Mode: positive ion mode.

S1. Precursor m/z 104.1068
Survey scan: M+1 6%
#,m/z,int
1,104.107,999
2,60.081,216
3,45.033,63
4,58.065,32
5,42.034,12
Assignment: The ion is C5H14NO+. Retention time: 4.3 min. CE 50.
Peak assignments: 42.034 = C2H4N+; 45.033 = C2H5O+; 58.065 = C3H8N+; 60.081 = C3H10N+; 104.107 = precursor

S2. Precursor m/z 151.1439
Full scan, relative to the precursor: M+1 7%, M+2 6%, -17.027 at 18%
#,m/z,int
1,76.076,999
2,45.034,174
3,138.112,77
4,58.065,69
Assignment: The ion is C6H19N2O2+. Retention time: 4.3 min. CE 50.
Peak assignments: 45.034 = C2H5O+; 58.065 = C3H8N+; 76.076 = C3H10NO+

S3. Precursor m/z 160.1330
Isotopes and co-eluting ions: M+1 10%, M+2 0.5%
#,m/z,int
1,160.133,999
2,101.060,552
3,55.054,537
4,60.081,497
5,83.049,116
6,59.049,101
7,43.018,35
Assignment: The ion is C8H18NO2+. Retention time: 4.3 min. CE 50.
Peak assignments: 43.018 = C2H3O+; 55.054 = C4H7+; 59.049 = C3H7O+; 60.081 = C3H10N+; 83.049 = C5H7O+; 101.060 = C5H9O2+; 160.133 = precursor

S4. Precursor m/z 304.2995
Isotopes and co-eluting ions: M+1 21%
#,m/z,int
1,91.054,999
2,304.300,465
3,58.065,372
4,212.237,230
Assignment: [M]+ of C21H38N: Benzododecinium, CCCCCCCCCCCC[N+](C)(C)Cc1ccccc1, or an isomer much like it. Class: Benzene and substituted derivatives. Retention time: 4.3 min. CE 50.
Peak assignments: 58.065 = C3H8N+; 91.054 = C7H7+; 212.237 = C14H30N+; 304.300 = precursor
Ranked candidates for C21H38N [M]+: Benzododecinium, CCCCCCCCCCCC[N+](C)(C)Cc1ccccc1: 0.97; something else: 0.03

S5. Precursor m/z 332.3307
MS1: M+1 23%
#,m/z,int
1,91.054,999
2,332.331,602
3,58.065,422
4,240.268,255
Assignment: [M]+ of C23H42N: Benzyl-dimethyl-tetradecylammonium, CCCCCCCCCCCCCC[N+](C)(C)Cc1ccccc1, or an isomer much like it. Class: Benzene and substituted derivatives. Retention time: 4.3 min. CE 50.
Peak assignments: 58.065 = C3H8N+; 91.054 = C7H7+; 240.268 = C16H34N+; 332.331 = precursor
Ranked candidates for C23H42N [M]+: Benzyl-dimethyl-tetradecylammonium, CCCCCCCCCCCCCC[N+](C)(C)Cc1ccccc1: 0.97; something else: 0.03

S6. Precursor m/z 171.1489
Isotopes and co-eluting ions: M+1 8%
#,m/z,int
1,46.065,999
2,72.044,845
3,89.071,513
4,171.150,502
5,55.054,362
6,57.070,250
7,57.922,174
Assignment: C9H18N2O, seen as [M+H]+; assigned to 3-Cyclohexyl-1,1-dimethylurea, CN(C)C(=O)NC1CCCCC1. Retention time: 4.3 min. CE 50.
Peak assignments: 46.065 = C2H8N+; 55.054 = C4H7+; 57.070 = C4H9+; 72.044 = C3H6NO+; 89.071 = C3H9N2O+; 171.150 = precursor
Ranked candidates for C9H18N2O [M+H]+: 3-Cyclohexyl-1,1-dimethylurea, CN(C)C(=O)NC1CCCCC1: 0.90; something else: 0.10

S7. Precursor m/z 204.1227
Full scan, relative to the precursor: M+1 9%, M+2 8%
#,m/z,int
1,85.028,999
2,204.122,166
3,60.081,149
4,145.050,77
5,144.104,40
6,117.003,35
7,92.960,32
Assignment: The ion is C9H18NO4+. Class: Carboxylic acids and derivatives. Retention time: 4.4 min. CE 50.
Peak assignments: 60.081 = C3H10N+; 85.028 = C4H5O2+; 145.050 = C6H9O4+; 204.122 = precursor

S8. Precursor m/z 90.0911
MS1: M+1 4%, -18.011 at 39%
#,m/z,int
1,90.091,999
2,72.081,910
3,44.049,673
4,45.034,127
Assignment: Ion C4H12NO+, likely [M+H]+ of C4H11NO; structure open. Class: Organonitrogen compounds. Retention time: 4.3 min. CE 50.
Peak assignments: 44.049 = C2H6N+; 45.034 = C2H5O+; 72.081 = C4H10N+; 90.091 = precursor
Ranked candidates for C4H11NO [M+H]+: 2-(ethylamino)ethanol, CCNCCO: 0.27; Dimethylethanolamine, CN(C)CCO: 0.27; something else: 0.46

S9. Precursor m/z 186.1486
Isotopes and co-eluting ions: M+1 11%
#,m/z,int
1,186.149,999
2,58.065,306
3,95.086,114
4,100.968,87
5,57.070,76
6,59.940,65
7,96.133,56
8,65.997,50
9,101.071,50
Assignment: The ion is C10H20NO2+. Retention time: 4.4 min. CE 50.
Peak assignments: 57.070 = C4H9+; 58.065 = C3H8N+; 95.086 = C7H11+; 186.149 = precursor

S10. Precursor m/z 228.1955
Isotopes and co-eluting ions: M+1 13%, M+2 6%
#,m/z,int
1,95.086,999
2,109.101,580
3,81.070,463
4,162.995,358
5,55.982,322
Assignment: The ion is C13H26NO2+. Retention time: 4.3 min. CE 50.
Peak assignments: 81.070 = C6H9+; 95.086 = C7H11+; 109.101 = C8H13+

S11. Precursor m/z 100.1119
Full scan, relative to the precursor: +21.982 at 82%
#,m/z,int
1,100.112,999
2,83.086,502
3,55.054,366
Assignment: The ion is C6H14N+. Retention time: 4.3 min. CE 50.
Peak assignments: 55.054 = C4H7+; 83.086 = C6H11+; 100.112 = precursor

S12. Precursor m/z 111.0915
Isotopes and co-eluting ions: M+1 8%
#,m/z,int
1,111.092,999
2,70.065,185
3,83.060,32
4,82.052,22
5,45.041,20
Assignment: The ion is C6H11N2+. Retention time: 4.4 min. CE 50.
Peak assignments: 70.065 = C4H8N+; 83.060 = C4H7N2+; 111.092 = precursor

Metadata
MS platform: Thermo Orbitrap Exploris 240
Run type: pooled QC
This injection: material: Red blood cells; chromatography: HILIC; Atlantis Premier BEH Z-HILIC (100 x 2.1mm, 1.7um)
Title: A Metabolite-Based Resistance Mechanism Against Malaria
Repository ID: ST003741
